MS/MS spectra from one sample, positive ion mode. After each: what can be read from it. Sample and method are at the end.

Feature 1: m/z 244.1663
large [above 15% of base peak]	70.0656 [C4H8N+ loss of C7H14N2O3] 84.0811 [C5H10N+ loss of C6H12N2O3] 104.1071 [C5H14NO+ loss of C6H8N2O2] 129.1025 [C6H13N2O+ loss of C5H9NO2] 130.0866 [C6H12NO2+ loss of C5H10N2O] 147.1131 [C6H15N2O2+ loss of C5H7NO] 244.1656 [C11H22N3O3+ precursor]
small [below 15%]	84.0447 [C4H6NO+ loss of C7H16N2O2] 86.0966 [C5H12N+ loss of C6H10N2O3] 101.1077 [C5H13N2+ loss of C6H9NO3] 110.0716 [C5H8N3+ loss of C6H14O3] 156.0769 [C6H10N3O2+ loss of C5H12O] 184.9382 226.1553 [C11H20N3O2+ loss of H2O]
Which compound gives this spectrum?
The ion is C11H22N3O3+. Likely class: Carboxylic acids and derivatives. (p = 1.00). Observed at 14 s.

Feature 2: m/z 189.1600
large [above 15% of base peak]	60.0813 [C3H10N+ loss of C6H11NO2] 70.0655 84.0810 [C5H10N+ loss of C4H11NO2] 116.0708 126.0916 130.0865 [C6H12NO2+ loss of C3H9N] 184.0128 189.1601 [C9H21N2O2+ precursor]
small [below 15%]	72.0812 74.0716 115.0868 144.1132 166.0023
Annotation?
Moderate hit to Nepsilon,nepsilon,nepsilon-trimethyllysine, C[N+](C)(C)CCCCC(N)C(=O)[O-]; C9H20N2O2 as [M+H]+. The formula is firmer than the structure. Compound class: Carboxylic acids and derivatives. Observed at 14 s.

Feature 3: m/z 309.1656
large [above 15% of base peak]	84.0811 [C5H10N+] 128.0709 [C6H10NO2+ loss of C6H15NO5] 130.0867 [C6H12NO2+ loss of C6H13NO5] 225.1239 [C11H17N2O3+ loss of CH8O4] 273.1452 [C12H21N2O5+ loss of 2 H2O] 291.1556 [C12H23N2O6+ loss of H2O] 309.1663 [C12H25N2O7+ precursor]
small [below 15%]	70.0656 86.0967 [C5H12N+] 110.0599 [C6H8NO+ loss of C6H17NO6] 129.1023 147.1133 [C6H15N2O2+ loss of C6H10O5] 159.1134 [C7H15N2O2+ loss of C5H10O5] 196.8783
What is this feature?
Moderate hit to fructosyl-lysine, NC(CCCCNCC(=O)C(O)C(O)C(O)CO)C(=O)O; C12H24N2O7 as [M+H]+. The formula is firmer than the structure. (Organic acids and derivatives > Carboxylic acids and derivatives). Observed at 15 s.

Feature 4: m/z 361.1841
large [above 15% of base peak]	70.0655 [C4H8N+] 100.0507 [C3H6N3O+] 112.0871 [C5H10N3+] 116.0708 [C5H10NO2+] 158.0928 [C6H12N3O2+] 175.1193 [C6H15N4O2+ loss of C7H10N2O4] 215.1145 [C8H15N4O3+ loss of C5H10N2O3] 361.1835 [C13H25N6O6+ precursor]
small [below 15%]	104.1071 [C5H14NO+] 112.0395 [C5H6NO2+] 115.0868 [C5H11N2O+] 129.1026 [C6H13N2O+] 172.1083 [C7H14N3O2+ loss of C6H11N3O4] 343.1728 [C13H23N6O5+ loss of H2O]
What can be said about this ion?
Ion C13H25N6O6+, likely [M+H]+ of C13H24N6O6; structure open. Likely class: Polypeptides. (p = 0.93). Observed at 16 s.

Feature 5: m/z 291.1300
large [above 15% of base peak]	70.0656 [C4H8N+] 84.0811 88.0395 [C3H6NO2+] 115.0868 [C5H11N2O+ loss of C5H8N2O5] 116.0708 [C5H10NO2+ loss of C5H9N3O4] 118.0865 133.0975 [C5H13N2O2+ loss of C5H6N2O4] 158.0565 [C5H8N3O3+ loss of C5H11NO3] 158.0928 159.0282 159.0768 [C6H11N2O3+ loss of C4H8N2O3] 175.1194 176.0671 [C5H10N3O4+ loss of C5H9NO2] 291.1300 [C10H19N4O6+ precursor]
Annotation?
Tentative: Argininosuccinic acid (C10H18N4O6, [M+H]+), C(CC(=O)O)(NC(=N)NCCCC(N)C(=O)O)C(=O)O, or a close isomer. Observed at 18 s.

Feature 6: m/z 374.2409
large [above 15% of base peak]	70.0655 [C4H8N+] 72.0811 [C4H10N+] 84.0810 [C5H10N+] 86.0966 [C5H12N+] 126.0915 [C7H12NO+] 129.1024 [C6H13N2O+] 130.0865 [C6H12NO2+] 143.1182 [C7H15N2O+] 147.1130 [C6H15N2O2+] 189.1237 [C8H17N2O3+ loss of C8H15N3O2] 201.1236 [C9H17N2O3+ loss of C7H15N3O2] 204.1347 [C8H18N3O3+ loss of C8H14N2O2]
small [below 15%]	84.0446 [C4H6NO+] 186.1241 [C8H16N3O2+ loss of C8H16N2O3]
What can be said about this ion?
Ion C16H32N5O5+, likely [M+H]+ of C16H31N5O5; structure open. Likely class: Polypeptides. (p = 0.97). Observed at 20 s.
Chance of each structure for C16H31N5O5 [M+H]+: CC(C)CC(NC(=O)CN)C(=O)NCC(=O)NC(CCCCN)C(=O)O (in silico) 19% | none of these 81%

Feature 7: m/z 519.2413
large [above 15% of base peak]	72.0811 [C4H10N+] 84.0811 [C5H10N+] 88.0394 [C3H6NO2+] 129.1024 [C6H13N2O+] 133.0611 [C4H9N2O3+] 227.0665 [C9H11N2O5+] 244.0932 [C9H14N3O5+] 315.1301
small [below 15%]	84.0447 [C4H6NO+] 129.0663 [C5H9N2O2+] 143.1184 [C7H15N2O+] 216.0982 [C8H14N3O4+] 226.0828 [C9H12N3O4+] 288.9429
Identity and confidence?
Ion C20H35N6O10+, likely [M+H]+ of C20H34N6O10; structure open. Likely class: Carboxylic acids and derivatives. (p = 0.97). Observed at 22 s.
Chance of each structure for C20H34N6O10 [M+H]+: CC(NC(=O)C(CCC(N)=O)NC(=O)C(N)CC(=O)O)C(=O)NC(C(=O)NC(CO)C(=O)O)C(C)C (in silico) 20% | none of these 80%

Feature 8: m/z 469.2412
large [above 15% of base peak]	86.0967 [C5H12N+] 124.0872 [C6H10N3+] 227.1145 [C9H15N4O3+] 469.2406 [C20H33N6O7+ precursor]
small [below 15%]	70.0656 [C4H8N+] 84.0811 [C5H10N+] 110.0717 [C5H8N3+] 129.1025 [C6H13N2O+] 130.0499 [C5H8NO3+] 136.0762 [C8H10NO+] 209.1041 [C9H13N4O2+] 235.1189 263.1142 281.1241 [C12H17N4O4+ loss of C8H16N2O3]
Which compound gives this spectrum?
Ion C20H33N6O7+, likely [M+H]+ of C20H32N6O7; structure open. Likely class: Polypeptides. (p = 0.98). Observed at 22 s.
Chance of each structure for C20H32N6O7 [M+H]+: CCC(C)C(N)C(=O)NC(CCC(=O)O)C(=O)NC(Cc1cn(C)cn1)C(=O)NCC(=O)O (in silico) 21% | none of these 79%

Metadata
Species: Mus musculus
Instrument: Q Exactive
Extract: methanol-water (1:1)
Material: jejunum
Method: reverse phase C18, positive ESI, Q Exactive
Title: ABX 3D Mouse Plates 1-16
Tags: 3DMouse
